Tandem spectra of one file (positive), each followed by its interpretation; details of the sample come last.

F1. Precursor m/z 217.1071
strong (>30%): 155.070 [C8H11O3+] 173.081 [C8H13O4+] 217.107 [C10H17O5+ (precursor)] 111.044 [C6H7O2+]
medium (5-30%): 129.055 [C6H9O3+] 83.049 [C5H7O+] 101.060 [C5H9O2+] 199.096 [C10H15O4+] 198.950 89.060 [C4H9O2+]
weak (<5%): 127.075 [C7H11O2+] 85.065 89.023 139.075 83.086 113.060 167.070 87.044 111.080 147.065 171.117 137.060
ID: The ion is C10H17O5+. Estimated probability 0.99. RT = 276 s

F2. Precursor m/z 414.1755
strong (>30%): 115.075 [C6H11O2+] 89.060 [C4H9O2+] 99.044 [C5H7O2+] 133.086 [C6H13O3+] 379.139 [C19H23O8+]
medium (5-30%): 361.128 [C19H21O7+] 333.133 [C18H21O6+] 87.044 [C4H7O2+] 315.123 [C18H19O5+] 397.148 361.166 351.144 [C18H23O7+] 287.128 [C17H19O4+] 333.170 177.112 [C8H17O4+] 379.177 343.117 [C19H19O6+] 315.159 103.039 [C4H7O3+] 159.102 [C8H15O3+] 269.118 [C17H17O3+] 319.118 [C17H19O6+] 343.155 273.112 [C16H17O4+] 305.139 [C17H21O5+] 337.129 [C17H21O7+] 297.149 245.117 [C15H17O3+] 117.055 [C5H9O3+] 131.070 [C6H11O3+] 227.107 [C15H15O2+] 301.107 [C17H17O5+] 241.123 [C16H17O2+] 229.123 [C15H17O2+] 379.100 271.133 [C17H19O3+]
ID: Ion C19H28NO9+, likely [M+NH4]+ of C19H24O9; structure open. Estimated probability 1.00. RT = 277 s

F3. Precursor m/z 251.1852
strong (>30%): 117.091 [C6H13O2+]
medium (5-30%): 251.186 [C12H27O5+ (precursor)] 99.080 [C6H11O+] 175.133 [C9H19O3+] 81.070 [C6H9+] 143.107 205.122 145.101 233.120 187.112
weak (<5%): 131.086 [C10H11+] 159.117 234.112 191.106 121.101 [C9H13+] 159.081 177.091 119.086 [C9H11+] 133.101 138.091 173.096 215.107 135.081 107.085 149.096 135.102 93.070 163.112 205.085 105.070 123.081 233.083 115.075 95.049 109.065 147.080
ID: Ion C12H27O5+, likely [M+H]+ of C12H26O5; structure open. Class: Organooxygen compounds. Estimated probability 0.99. RT = 278 s

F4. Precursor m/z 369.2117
strong (>30%): 103.039 [C4H7O3+] 89.060 [C4H9O2+] 99.081 [C6H11O+] 133.086 [C6H13O3+]
medium (5-30%): 81.070 [C6H9+] 87.044 [C4H7O2+] 305.140 333.135 334.136 352.145 287.129 351.148 143.107 [C8H15O2+] 187.133 [C10H19O3+] 369.214 [C16H33O9+ (precursor)] 245.118 259.133 107.070 [C4H11O3+] 147.065 [C6H11O4+] 217.122 315.124 269.118 109.065 [C7H9O+] 157.102 [C12H13+] 199.112 [C14H15O+] 231.101 241.123 151.097 [C6H15O4+] 189.091 [C12H13O2+] 203.107 227.108 273.114 161.096 [C11H13O+] 107.086 [C8H11+] 173.096 [C12H13O+] 291.125
ID: Ion C16H33O9+, likely [M+H]+ of C16H32O9; structure open. Estimated probability 0.94. RT = 279 s

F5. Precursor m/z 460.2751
strong (>30%): 89.060 [C4H9O2+] 133.086 [C6H13O3+] 117.055 [C5H9O3+] 87.044 [C4H7O2+]
medium (5-30%): 177.112 [C8H17O4+] 99.081 [C6H11O+] 131.070 [C6H11O3+] 443.289 425.138 379.139 175.097 [C8H15O4+] 407.133 361.128 99.044 [C5H7O2+] 161.081 [C7H13O4+] 407.172 389.160 361.166 113.060 [C6H9O2+] 81.070 [C6H9+] 333.133 327.201 [C14H31O8+] 389.121 127.076 [C7H11O2+]
weak (<5%): 343.117 315.123 379.177 103.075 [C5H11O2+] 319.118 343.155 365.121 397.149 95.049 [C6H7O+] 83.049 [C5H7O+] 301.107 351.144
ID: Ion C19H42NO11+, likely [M+NH4]+ of C19H38O11; structure open. Estimated probability 0.97. RT = 281 s

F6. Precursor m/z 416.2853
strong (>30%): 89.060 [C4H9O2+] 133.086 [C6H13O3+] 399.259 [C18H39O9+] 99.080 [C6H11O+] 143.107 [C8H15O2+]
medium (5-30%): 81.070 [C6H9+] 87.044 [C4H7O2+] 177.112 [C8H17O4+] 239.149 [C10H23O6+] 363.144 381.155 195.123 [C8H19O5+] 187.133 [C10H19O3+] 99.044 [C5H7O2+] 317.138 335.149 381.116 381.247 335.112 345.133 107.070 [C4H11O3+]
weak (<5%): 83.086 [C6H11+] 363.106 299.128 131.070 289.143 353.122 353.160 271.133 289.107 317.102 161.117 275.128 303.122 321.134 399.168
ID: Ion C18H42NO9+, likely [M+NH4]+ of C18H38O9; structure open. Class: Organooxygen compounds. Estimated probability 0.98. RT = 281 s

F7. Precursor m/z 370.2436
strong (>30%): 133.086 [C6H13O3+] 89.060 [C4H9O2+] 239.149 [C10H23O6+]
medium (5-30%): 335.149 87.044 [C4H7O2+] 335.112 117.055 [C5H9O3+] 317.139 353.160 177.112 [C8H17O4+] 221.138 [C10H21O5+] 131.070 [C6H11O3+] 289.144 353.123 289.108 271.133 307.118 99.044 [C5H7O2+] 127.075 [C7H11O2+] 251.149 [C11H23O6+] 307.154 175.097 [C8H15O4+] 317.102
weak (<5%): 159.065 [C7H11O4+] 243.138 269.160 [C11H25O7+] 299.128 229.122 261.112 85.065 [C5H9O+] 243.102 215.107 275.128 271.097 352.141 217.123
ID: Ion C16H36NO8+, likely [M+NH4]+ of C16H32O8; structure open. Estimated probability 0.91. RT = 282 s

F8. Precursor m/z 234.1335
strong (>30%): 217.107 [C10H17O5+] 173.081 [C8H13O4+] 155.070 [C8H11O3+]
medium (5-30%): 111.044 [C6H7O2+] 199.096 [C10H15O4+] 129.055 [C6H9O3+]
weak (<5%): 83.049 [C5H7O+] 101.060 89.060 127.075 85.065
ID: The ion is C10H20NO5+. Estimated probability 1.00. RT = 282 s

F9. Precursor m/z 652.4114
strong (>30%): 89.060 [C4H9O2+] 133.086 [C6H13O3+]
medium (5-30%): 87.044 [C4H7O2+] 177.112 [C8H17O4+]
weak (<5%): 131.070 [C6H11O3+] 635.385 [C28H59O15+] 99.044 175.097 [C8H15O4+] 221.138 [C10H21O5+] 117.091 [C6H13O2+]
ID: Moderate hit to HO-PEG14-OH, OCCOCCOCCOCCOCCOCCOCCOCCOCCOCCOCCOCCOCCOCCO; C28H58O15 as [M+NH4]+. The formula is firmer than the structure. RT = 283 s

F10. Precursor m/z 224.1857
strong (>30%): 131.107 [C7H15O2+] 207.159 [C10H23O4+]
medium (5-30%): 117.091 [C6H13O2+]
weak (<5%): 206.154 206.117 164.105 189.148 178.121 215.177 179.107 207.101
ID: Ion C10H26NO4+, likely [M+NH4]+ of C10H22O4; structure open. Class: Organooxygen compounds. Estimated probability 0.98. RT = 285 s.
Candidates for C10H22O4 [M+NH4]+, with the chance of each: 0.08 COCC(C)OCC(C)OCC(C)O | 0.07 3-[3-(3-methoxypropoxy)propoxy]propan-1-ol, COCCCOCCCOCCCO | 0.07 1-[1-(2-methoxypropoxy)propan-2-yloxy]propan-2-ol, COC(C)COCC(C)OCC(C)O | 0.03 1-[2-(2-methoxypropoxy)propoxy]propan-2-ol, COC(C)COC(C)COCC(C)O | 0.75 not listed

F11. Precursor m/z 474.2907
strong (>30%): 117.055 [C5H9O3+] 127.075 [C7H11O2+] 103.039 [C4H7O3+] 89.060 [C4H9O2+] 87.044 [C4H7O2+] 133.086 [C6H13O3+]
medium (5-30%): 157.086 [C8H13O3+] 439.253 [C20H39O10+] 201.112 [C10H17O4+] 161.081 [C7H13O4+] 103.075 [C5H11O2+] 177.112 [C8H17O4+] 421.148 147.065 [C6H11O4+] 131.070 [C6H11O3+] 439.163 307.176
weak (<5%): 99.044 [C5H7O2+] 263.149 457.269 113.060 [C6H9O2+] 175.097 [C8H15O4+] 195.122 [C8H19O5+] 375.143 393.157 99.080 129.091 85.065 219.123 83.049 245.139 351.203 403.134 139.075 235.117 147.102
ID: Ion C20H44NO11+, likely [M+NH4]+ of C20H40O11; structure open. Estimated probability 0.96. RT = 286 s

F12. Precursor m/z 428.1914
strong (>30%): 393.155 [C20H25O8+] 375.145 [C20H23O7+] 347.150 [C19H23O6+] 329.139 [C19H21O5+] 115.075 [C6H11O2+] 103.039 [C4H7O3+] 393.116 411.166 [C20H27O9+] 357.133 [C20H21O6+] 301.144 [C18H21O4+] 365.161 [C19H25O7+] 347.112 [C18H19O7+]
medium (5-30%): 287.128 [C17H19O4+] 89.060 [C4H9O2+] 283.133 [C18H19O3+] 365.123 [C18H21O8+] 311.128 [C19H19O4+] 315.123 [C18H19O5+] 411.127 375.106 99.044 [C5H7O2+] 333.134 [C18H21O6+] 301.108 [C17H17O5+] 241.123 269.118 [C17H17O3+] 227.107 [C15H15O2+] 319.118 [C17H19O6+] 329.102 [C18H17O6+] 133.086 [C6H13O3+] 229.123 [C15H17O2+] 173.081 [C8H13O4+] 329.176 319.155 [C18H23O5+] 215.107 [C14H15O2+] 285.149 [C18H21O3+] 375.182
ID: Ion C20H30NO9+, likely [M+NH4]+ of C20H26O9; structure open. Estimated probability 0.97. RT = 287 s

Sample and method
Source given for the study: environmental samples
Instrument: Q Exactive
Study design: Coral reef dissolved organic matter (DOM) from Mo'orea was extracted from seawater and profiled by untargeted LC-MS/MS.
Method: Q Exactive LC-MS/MS, PPL extract
Material: seawater DOM (PPL extract)
Setting: coral reef, Mo'orea
Title: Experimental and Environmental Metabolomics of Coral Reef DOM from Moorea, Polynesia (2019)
